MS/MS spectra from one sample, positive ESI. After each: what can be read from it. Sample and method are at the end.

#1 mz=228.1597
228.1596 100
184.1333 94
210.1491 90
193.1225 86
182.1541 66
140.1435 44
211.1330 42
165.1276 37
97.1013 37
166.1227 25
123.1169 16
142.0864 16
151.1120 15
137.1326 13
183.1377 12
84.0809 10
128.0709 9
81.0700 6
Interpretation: The ion is C12H22NO3+. It comes off at 151 s.
Assigned peaks: 81.0700: C6H9+ | 84.0809: C5H10N+ | 97.1013: C7H13+ | 123.1169: C9H15+ | 128.0709: C6H10NO2+ | 137.1326: C10H17+ (loss of C2H5NO3) | 140.1435: C9H18N+ (loss of C3H4O3) | 142.0864: C7H12NO2+ (loss of C5H10O) | 151.1120: C10H15O+ (loss of C2H7NO2) | 165.1276: C11H17O+ (loss of CH5NO2) | 166.1227: C10H16NO+ (loss of C2H6O2) | 182.1541: C11H20NO+ (loss of CH2O2) | 183.1377: C11H19O2+ (loss of CH3NO) | 184.1333: C10H18NO2+ (loss of C2H4O) | 193.1225: C12H17O2+ (loss of H2O + NH3) | 210.1491: C12H20NO2+ (loss of H2O) | 211.1330: C12H19O3+ (loss of NH3) | 228.1596: C12H22NO3+ (precursor)

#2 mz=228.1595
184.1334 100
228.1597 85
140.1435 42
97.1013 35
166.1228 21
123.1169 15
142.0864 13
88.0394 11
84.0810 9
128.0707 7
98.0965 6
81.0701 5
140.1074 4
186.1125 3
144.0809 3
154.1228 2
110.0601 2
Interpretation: The ion is C12H22NO3+. It comes off at 164 s.
Assigned peaks: 81.0701: C6H9+ | 84.0810: C5H10N+ | 88.0394: C3H6NO2+ | 97.1013: C7H13+ | 98.0965: C6H12N+ | 123.1169: C9H15+ | 128.0707: C6H10NO2+ | 140.1435: C9H18N+ (loss of C3H4O3) | 142.0864: C7H12NO2+ (loss of C5H10O) | 166.1228: C10H16NO+ (loss of C2H6O2) | 184.1334: C10H18NO2+ (loss of C2H4O) | 228.1597: C12H22NO3+ (precursor)

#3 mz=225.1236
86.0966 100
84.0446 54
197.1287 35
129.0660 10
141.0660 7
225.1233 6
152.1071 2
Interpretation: The ion is C11H17N2O3+. It comes off at 95 s.
Assigned peaks: 84.0446: C4H6NO+ | 86.0966: C5H12N+ | 129.0660: C5H9N2O2+ (loss of C6H8O) | 141.0660: C6H9N2O2+ (loss of C5H8O) | 197.1287: C10H17N2O2+ (loss of CO) | 225.1233: C11H17N2O3+ (precursor)

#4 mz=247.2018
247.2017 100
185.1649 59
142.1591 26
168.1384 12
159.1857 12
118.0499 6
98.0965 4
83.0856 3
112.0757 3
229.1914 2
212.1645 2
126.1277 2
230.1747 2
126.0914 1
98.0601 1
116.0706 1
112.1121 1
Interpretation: Likely formula C12H26N2O3 ([M+H]+, ion C12H27N2O3+). Likely class: Carboxylic acids and derivatives. It comes off at 107 s.
Chance of each structure for C12H26N2O3 [M+H]+: NCCCCCCCCCNC(=O)OCCO (in silico), p=13% | not listed, p=87%
Assigned peaks: 83.0856: C6H11+ | 98.0965: C6H12N+ | 112.0757: C6H10NO+ | 118.0499: C4H8NO3+ | 142.1591: C9H20N+ | 159.1857: C9H23N2+ (loss of C3H4O3) | 168.1384: C10H18NO+ (loss of C2H9NO2) | 185.1649: C10H21N2O+ (loss of C2H6O2) | 247.2017: C12H27N2O3+ (precursor)

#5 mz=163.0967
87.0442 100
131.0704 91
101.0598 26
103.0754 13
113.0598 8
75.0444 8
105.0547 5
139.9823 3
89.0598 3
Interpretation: Likely formula C7H14O4 ([M+H]+, ion C7H15O4+). It comes off at 90 s.
Assigned peaks: 75.0444: C3H7O2+ (loss of C4H8O2) | 87.0442: C4H7O2+ (loss of C3H8O2) | 101.0598: C5H9O2+ (loss of C2H6O2) | 103.0754: C5H11O2+ (loss of C2H4O2) | 105.0547: C4H9O3+ (loss of C3H6O) | 113.0598: C6H9O2+ (loss of CH6O2) | 131.0704: C6H11O3+ (loss of CH4O)

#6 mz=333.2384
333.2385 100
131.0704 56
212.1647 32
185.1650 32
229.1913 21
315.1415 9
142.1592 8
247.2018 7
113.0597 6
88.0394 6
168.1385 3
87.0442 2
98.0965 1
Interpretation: Likely formula C16H32N2O5 ([M+H]+, ion C16H33N2O5+). It comes off at 136 s.
Assigned peaks: 87.0442: C4H7O2+ | 88.0394: C3H6NO2+ | 113.0597: C6H9O2+ | 131.0704: C6H11O3+ | 142.1592: C9H20N+ | 168.1385: C10H18NO+ | 185.1650: C10H21N2O+ | 212.1647: C12H22NO2+ | 229.1913: C12H25N2O2+ | 247.2018: C12H27N2O3+ (loss of C4H6O2) | 333.2385: C16H33N2O5+ (precursor)

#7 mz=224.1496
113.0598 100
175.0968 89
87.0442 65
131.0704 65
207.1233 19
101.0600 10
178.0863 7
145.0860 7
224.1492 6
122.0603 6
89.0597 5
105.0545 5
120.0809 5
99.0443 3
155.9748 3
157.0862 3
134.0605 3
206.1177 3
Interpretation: Likely formula C9H18O5 ([M+NH4]+, ion C9H22NO5+). It comes off at 117 s.
Assigned peaks: 87.0442: C4H7O2+ | 89.0597: C4H9O2+ | 101.0600: C5H9O2+ | 105.0545: C4H9O3+ | 113.0598: C6H9O2+ | 131.0704: C6H11O3+ (loss of C3H11NO2) | 145.0860: C7H13O3+ (loss of C2H9NO2) | 175.0968: C8H15O4+ (loss of CH7NO) | 207.1233: C9H19O5+ (loss of NH3) | 224.1492: C9H22NO5+ (precursor)

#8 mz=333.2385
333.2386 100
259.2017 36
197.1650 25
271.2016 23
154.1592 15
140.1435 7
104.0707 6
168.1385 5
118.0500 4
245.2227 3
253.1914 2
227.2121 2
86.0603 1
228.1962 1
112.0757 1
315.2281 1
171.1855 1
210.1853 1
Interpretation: Likely formula C16H32N2O5 ([M+H]+, ion C16H33N2O5+). Likely class: Carboxylic acids and derivatives. It comes off at 118 s.
Assigned peaks: 104.0707: C4H10NO2+ | 118.0500: C4H8NO3+ | 140.1435: C9H18N+ | 154.1592: C10H20N+ | 168.1385: C10H18NO+ | 197.1650: C11H21N2O+ | 227.2121: C13H27N2O+ | 245.2227: C13H29N2O2+ (loss of C3H4O3) | 253.1914: C14H25N2O2+ (loss of C2H8O3) | 259.2017: C13H27N2O3+ (loss of C3H6O2) | 271.2016: C14H27N2O3+ (loss of C2H6O2) | 333.2386: C16H33N2O5+ (precursor)

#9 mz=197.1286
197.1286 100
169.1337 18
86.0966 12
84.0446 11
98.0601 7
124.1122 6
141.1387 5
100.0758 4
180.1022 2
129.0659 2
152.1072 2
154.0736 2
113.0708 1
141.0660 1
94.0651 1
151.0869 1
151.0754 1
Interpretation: The ion is C10H17N2O2+. May be an in-source fragment. It comes off at 89 s.
Assigned peaks: 84.0446: C4H6NO+ | 86.0966: C5H12N+ | 94.0651: C6H8N+ | 98.0601: C5H8NO+ (loss of C5H9NO) | 100.0758: C5H10NO+ (loss of C5H7NO) | 113.0708: C5H9N2O+ (loss of C5H8O) | 124.1122: C8H14N+ (loss of C2H3NO2) | 129.0659: C5H9N2O2+ (loss of C5H8) | 141.0660: C6H9N2O2+ (loss of C4H8) | 141.1387: C8H17N2+ (loss of C2O2) | 152.1072: C9H14NO+ (loss of CH3NO) | 169.1337: C9H17N2O+ (loss of CO) | 180.1022: C10H14NO2+ (loss of NH3) | 197.1286: C10H17N2O2+ (precursor)

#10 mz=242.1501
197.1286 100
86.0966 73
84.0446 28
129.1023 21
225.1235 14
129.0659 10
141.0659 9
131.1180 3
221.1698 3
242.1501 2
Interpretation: The ion is C11H20N3O3+. Likely class: Carboxylic acids and derivatives. It comes off at 88 s.
Chance of each structure for C11H19N3O3 [M+H]+: CC(C)CC1NC(=O)C(CCC(N)=O)NC1=O, p=30% | CC(C)CC(NC(=O)C1CCC(=O)N1)C(N)=O, p=6% | CC(C)CC(N)C(=O)NC(=O)C1CCC(=O)N1 (in silico), p=3% | not listed, p=61%
Assigned peaks: 84.0446: C4H6NO+ | 86.0966: C5H12N+ | 129.0659: C5H9N2O2+ | 129.1023: C6H13N2O+ | 141.0659: C6H9N2O2+ | 197.1286: C10H17N2O2+ (loss of CH3NO) | 225.1235: C11H17N2O3+ (loss of NH3) | 242.1501: C11H20N3O3+ (precursor)

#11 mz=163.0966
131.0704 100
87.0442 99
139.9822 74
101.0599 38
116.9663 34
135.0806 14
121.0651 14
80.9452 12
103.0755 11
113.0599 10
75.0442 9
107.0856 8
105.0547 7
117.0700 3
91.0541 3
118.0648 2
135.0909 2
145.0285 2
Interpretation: Likely formula C7H14O4 ([M+H]+, ion C7H15O4+). It comes off at 96 s.
Assigned peaks: 75.0442: C3H7O2+ (loss of C4H8O2) | 87.0442: C4H7O2+ (loss of C3H8O2) | 101.0599: C5H9O2+ (loss of C2H6O2) | 103.0755: C5H11O2+ (loss of C2H4O2) | 105.0547: C4H9O3+ (loss of C3H6O) | 113.0599: C6H9O2+ (loss of CH6O2) | 131.0704: C6H11O3+ (loss of CH4O)

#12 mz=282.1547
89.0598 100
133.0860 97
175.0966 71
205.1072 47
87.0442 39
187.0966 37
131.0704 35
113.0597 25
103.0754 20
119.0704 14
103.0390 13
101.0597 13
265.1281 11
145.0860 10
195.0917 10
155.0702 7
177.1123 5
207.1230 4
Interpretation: Tentative composition C11H24NO7+. Another ion of the same compound would help confirm this. It comes off at 133 s.
Assigned peaks: 87.0442: C4H7O2+ | 89.0598: C4H9O2+ | 101.0597: C5H9O2+ | 103.0390: C4H7O3+ | 103.0754: C5H11O2+ | 113.0597: C6H9O2+ | 119.0704: C5H11O3+ | 131.0704: C6H11O3+ | 133.0860: C6H13O3+ | 145.0860: C7H13O3+ | 155.0702: C8H11O3+ | 175.0966: C8H15O4+ | 177.1123: C8H17O4+ | 187.0966: C9H15O4+ (loss of C2H9NO3) | 205.1072: C9H17O5+ (loss of C2H7NO2) | 207.1230: C9H19O5+ (loss of C2H5NO2) | 265.1281: C11H21O7+ (loss of NH3)

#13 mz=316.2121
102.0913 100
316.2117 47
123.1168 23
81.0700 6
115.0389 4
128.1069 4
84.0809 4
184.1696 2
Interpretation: Likely formula C16H29NO5 ([M+H]+, ion C16H30NO5+). Likely class: Fatty Acyls. It comes off at 94 s.
Chance of each structure for C16H29NO5 [M+H]+: COC(=O)CCC(=O)OCCN1C(C)(C)CC(O)CC1(C)C, p=11% | CC1(C)CC(OC(=O)CCCC(=O)O)CC(C)(C)N1CCO (in silico), p=3% | COC(=O)CCC(=O)OC1CC(C)(C)N(CCO)C(C)(C)C1 (in silico), p=3% | not listed, p=83%
Assigned peaks: 81.0700: C6H9+ | 102.0913: C5H12NO+ | 115.0389: C5H7O3+ | 123.1168: C9H15+ | 128.1069: C7H14NO+ | 316.2117: C16H30NO5+ (precursor)

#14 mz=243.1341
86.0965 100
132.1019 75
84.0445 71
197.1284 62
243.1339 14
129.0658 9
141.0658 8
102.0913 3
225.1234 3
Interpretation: The ion is C11H19N2O4+. Likely class: Carboxylic acids and derivatives. It comes off at 108 s.
Assigned peaks: 84.0445: C4H6NO+ | 86.0965: C5H12N+ | 129.0658: C5H9N2O2+ | 132.1019: C6H14NO2+ | 141.0658: C6H9N2O2+ | 197.1284: C10H17N2O2+ (loss of CH2O2) | 243.1339: C11H19N2O4+ (precursor)

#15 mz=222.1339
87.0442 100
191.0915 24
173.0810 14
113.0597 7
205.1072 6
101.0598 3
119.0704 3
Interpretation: The ion is C9H20NO5+. It comes off at 123 s.
Assigned peaks: 87.0442: C4H7O2+ | 113.0597: C6H9O2+ | 173.0810: C8H13O4+ (loss of CH7NO) | 191.0915: C8H15O5+ (loss of CH5N) | 205.1072: C9H17O5+ (loss of NH3)

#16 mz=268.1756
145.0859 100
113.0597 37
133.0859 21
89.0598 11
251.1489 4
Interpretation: The ion is C11H26NO6+. It comes off at 126 s.
Assigned peaks: 89.0598: C4H9O2+ | 113.0597: C6H9O2+ | 133.0859: C6H13O3+ | 145.0859: C7H13O3+ | 251.1489: C11H23O6+ (loss of NH3)

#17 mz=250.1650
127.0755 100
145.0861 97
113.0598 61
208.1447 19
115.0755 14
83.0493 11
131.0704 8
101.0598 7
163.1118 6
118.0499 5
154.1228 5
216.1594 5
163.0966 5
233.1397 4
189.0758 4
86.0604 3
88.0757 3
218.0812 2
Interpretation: Likely formula C11H20O5 ([M+NH4]+, ion C11H24NO5+). It comes off at 150 s.
Assigned peaks: 83.0493: C5H7O+ | 101.0598: C5H9O2+ | 113.0598: C6H9O2+ | 115.0755: C6H11O2+ | 127.0755: C7H11O2+ | 131.0704: C6H11O3+ | 145.0861: C7H13O3+ | 154.1228: C9H16NO+ (loss of C2H8O4) | 163.0966: C7H15O4+ (loss of C4H9NO)

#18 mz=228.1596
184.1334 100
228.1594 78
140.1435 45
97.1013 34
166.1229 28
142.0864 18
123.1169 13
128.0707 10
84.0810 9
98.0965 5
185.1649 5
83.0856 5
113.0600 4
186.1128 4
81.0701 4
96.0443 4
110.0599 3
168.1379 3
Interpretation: The ion is C12H22NO3+. It comes off at 143 s.
Assigned peaks: 81.0701: C6H9+ | 83.0856: C6H11+ | 84.0810: C5H10N+ | 97.1013: C7H13+ | 98.0965: C6H12N+ | 113.0600: C6H9O2+ | 123.1169: C9H15+ | 128.0707: C6H10NO2+ | 140.1435: C9H18N+ (loss of C3H4O3) | 142.0864: C7H12NO2+ (loss of C5H10O) | 166.1229: C10H16NO+ (loss of C2H6O2) | 184.1334: C10H18NO2+ (loss of C2H4O) | 186.1128: C9H16NO3+ (loss of C3H6) | 228.1594: C12H22NO3+ (precursor)

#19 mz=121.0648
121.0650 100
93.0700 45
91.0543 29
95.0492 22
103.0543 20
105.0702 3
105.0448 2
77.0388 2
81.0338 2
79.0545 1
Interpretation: The ion is C8H9O+. It comes off at 156 s.
Assigned peaks: 77.0388: C6H5+ (loss of C2H4O) | 91.0543: C7H7+ (loss of CH2O) | 93.0700: C7H9+ (loss of CO) | 95.0492: C6H7O+ (loss of C2H2) | 103.0543: C8H7+ (loss of H2O) | 121.0650: C8H9O+ (precursor)

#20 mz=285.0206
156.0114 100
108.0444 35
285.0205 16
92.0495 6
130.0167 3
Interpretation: Neutral formula C10H9ClN4O2S ([M+H]+); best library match Sulfachloropyridazine, SMILES Nc1ccc(S(=O)(=O)Nc2ccc(Cl)nn2)cc1. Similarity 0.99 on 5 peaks. It comes off at 135 s.
Assigned peaks: 92.0495: C6H6N+ (piece *c1ccc(N)cc1) | 108.0444: C6H6NO+ | 130.0167: C4H5ClN3+ (piece *Nc1ccc(Cl)nn1) | 156.0114: C6H6NO2S+ (piece *S(=O)(=O)c1ccc(N)cc1) | 285.0205: C10H10ClN4O2S+ (precursor)

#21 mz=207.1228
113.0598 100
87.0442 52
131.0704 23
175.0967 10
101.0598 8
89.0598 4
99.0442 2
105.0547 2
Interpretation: The ion is C9H19O5+. It comes off at 115 s.
Assigned peaks: 87.0442: C4H7O2+ | 89.0598: C4H9O2+ | 101.0598: C5H9O2+ | 113.0598: C6H9O2+ (loss of C3H10O3) | 131.0704: C6H11O3+ (loss of C3H8O2) | 175.0967: C8H15O4+ (loss of CH4O)

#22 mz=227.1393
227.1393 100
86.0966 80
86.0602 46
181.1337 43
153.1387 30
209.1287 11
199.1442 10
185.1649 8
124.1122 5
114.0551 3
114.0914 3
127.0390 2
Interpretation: Likely formula C11H18N2O3 ([M+H]+, ion C11H19N2O3+). Likely class: Carboxylic acids and derivatives. It comes off at 99 s.
Chance of each structure for C11H18N2O3 [M+H]+: CC(C)CC1NC(=O)C2C(O)CCN2C1=O, p=27% | cyclo(L-Leu-L-4-Hyp), CC(C)CC1NC(=O)C2CC(O)CN2C1=O, p=12% | cyclo(2-Hydroxy-Pro-Leu), CC(C)CC1NC(=O)C2(O)CCCN2C1=O, p=9% | CCC(C)C1NC(=O)C2C(O)CCN2C1=O, p=6% | CC(C)CC1N=C(O)C2CCC(O)N2C1=O, p=6% | not listed, p=40%
Assigned peaks: 86.0602: C4H8NO+ | 86.0966: C5H12N+ | 124.1122: C8H14N+ | 153.1387: C9H17N2+ (loss of C2H2O3) | 181.1337: C10H17N2O+ (loss of CH2O2) | 199.1442: C10H19N2O2+ (loss of CO) | 209.1287: C11H17N2O2+ (loss of H2O) | 227.1393: C11H19N2O3+ (precursor)

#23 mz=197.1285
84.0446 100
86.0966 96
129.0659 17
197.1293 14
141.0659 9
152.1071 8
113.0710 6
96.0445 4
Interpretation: The ion is C10H17N2O2+. It comes off at 110 s.
Chance of each structure: N-(2-hydroxy-3-methylbutyl)-5-oxopyrrolidine-2-carboxamide, CC(C)C(O)CNC(=O)C1CCC(=O)N1 as [M+H-H2O]+, p=6% | Fasoracetam, O=C1CCC(C(=O)N2CCCCC2)N1 as [M+H]+, p=6% | N-(3-hydroxypentyl)-5-oxopyrrolidine-2-carboxamide, CCC(O)CCNC(=O)C1CCC(=O)N1 as [M+H-H2O]+, p=3% | not listed, p=85%
Assigned peaks: 84.0446: C4H6NO+ | 86.0966: C5H12N+ | 96.0445: C5H6NO+ | 113.0710: C5H9N2O+ (loss of C5H8O) | 129.0659: C5H9N2O2+ (loss of C5H8) | 141.0659: C6H9N2O2+ (loss of C4H8) | 152.1071: C9H14NO+ (loss of CH3NO) | 197.1293: C10H17N2O2+ (precursor)

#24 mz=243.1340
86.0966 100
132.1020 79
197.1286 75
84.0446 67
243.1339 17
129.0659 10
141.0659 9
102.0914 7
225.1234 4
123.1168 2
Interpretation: The ion is C11H19N2O4+. Likely class: Carboxylic acids and derivatives. It comes off at 114 s.
Assigned peaks: 84.0446: C4H6NO+ | 86.0966: C5H12N+ | 102.0914: C5H12NO+ | 129.0659: C5H9N2O2+ | 132.1020: C6H14NO2+ | 141.0659: C6H9N2O2+ | 197.1286: C10H17N2O2+ (loss of CH2O2) | 243.1339: C11H19N2O4+ (precursor)

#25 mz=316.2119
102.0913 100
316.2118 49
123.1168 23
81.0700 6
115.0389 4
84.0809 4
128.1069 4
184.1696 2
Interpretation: Likely formula C16H29NO5 ([M+H]+, ion C16H30NO5+). Likely class: Fatty Acyls. It comes off at 99 s.
Chance of each structure for C16H29NO5 [M+H]+: COC(=O)CCC(=O)OCCN1C(C)(C)CC(O)CC1(C)C, p=11% | CC1(C)CC(OC(=O)CCCC(=O)O)CC(C)(C)N1CCO (in silico), p=3% | COC(=O)CCC(=O)OC1CC(C)(C)N(CCO)C(C)(C)C1 (in silico), p=3% | not listed, p=83%
Assigned peaks: 81.0700: C6H9+ | 102.0913: C5H12NO+ | 115.0389: C5H7O3+ | 123.1168: C9H15+ | 316.2118: C16H30NO5+ (precursor)

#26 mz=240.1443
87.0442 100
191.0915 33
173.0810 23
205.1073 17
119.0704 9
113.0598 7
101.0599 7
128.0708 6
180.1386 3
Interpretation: The ion is C9H22NO6+. It comes off at 100 s.
Assigned peaks: 87.0442: C4H7O2+ | 101.0599: C5H9O2+ | 113.0598: C6H9O2+ | 119.0704: C5H11O3+ | 173.0810: C8H13O4+ (loss of CH9NO2) | 191.0915: C8H15O5+ (loss of CH7NO) | 205.1073: C9H17O5+ (loss of H2O + NH3)

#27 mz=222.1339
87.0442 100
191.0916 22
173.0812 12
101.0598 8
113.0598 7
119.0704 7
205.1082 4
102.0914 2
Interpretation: The ion is C9H20NO5+. It comes off at 100 s.
Assigned peaks: 87.0442: C4H7O2+ | 101.0598: C5H9O2+ | 113.0598: C6H9O2+ | 119.0704: C5H11O3+ | 173.0812: C8H13O4+ (loss of CH7NO) | 191.0916: C8H15O5+ (loss of CH5N) | 205.1082: C9H17O5+ (loss of NH3)

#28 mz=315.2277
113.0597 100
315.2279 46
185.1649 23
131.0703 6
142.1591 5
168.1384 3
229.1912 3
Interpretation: Likely formula C16H30N2O4 ([M+H]+, ion C16H31N2O4+). It comes off at 165 s.
Assigned peaks: 113.0597: C6H9O2+ | 131.0703: C6H11O3+ | 142.1591: C9H20N+ | 185.1649: C10H21N2O+ | 315.2279: C16H31N2O4+ (precursor)

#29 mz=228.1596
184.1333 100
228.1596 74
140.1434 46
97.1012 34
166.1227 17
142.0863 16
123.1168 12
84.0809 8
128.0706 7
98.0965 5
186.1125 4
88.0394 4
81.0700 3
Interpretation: The ion is C12H22NO3+. It comes off at 138 s.
Assigned peaks: 84.0809: C5H10N+ | 97.1012: C7H13+ | 98.0965: C6H12N+ | 123.1168: C9H15+ | 128.0706: C6H10NO2+ | 140.1434: C9H18N+ (loss of C3H4O3) | 142.0863: C7H12NO2+ (loss of C5H10O) | 166.1227: C10H16NO+ (loss of C2H6O2) | 184.1333: C10H18NO2+ (loss of C2H4O) | 228.1596: C12H22NO3+ (precursor)

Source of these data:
Organism or sample type: Homo sapiens
Instrument: Q Exactive
Material: tooth powder
Extract: methanol-water (1:1)
Method: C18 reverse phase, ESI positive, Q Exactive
Clinical group: no disease reported
Title: phase2 1000 teeth
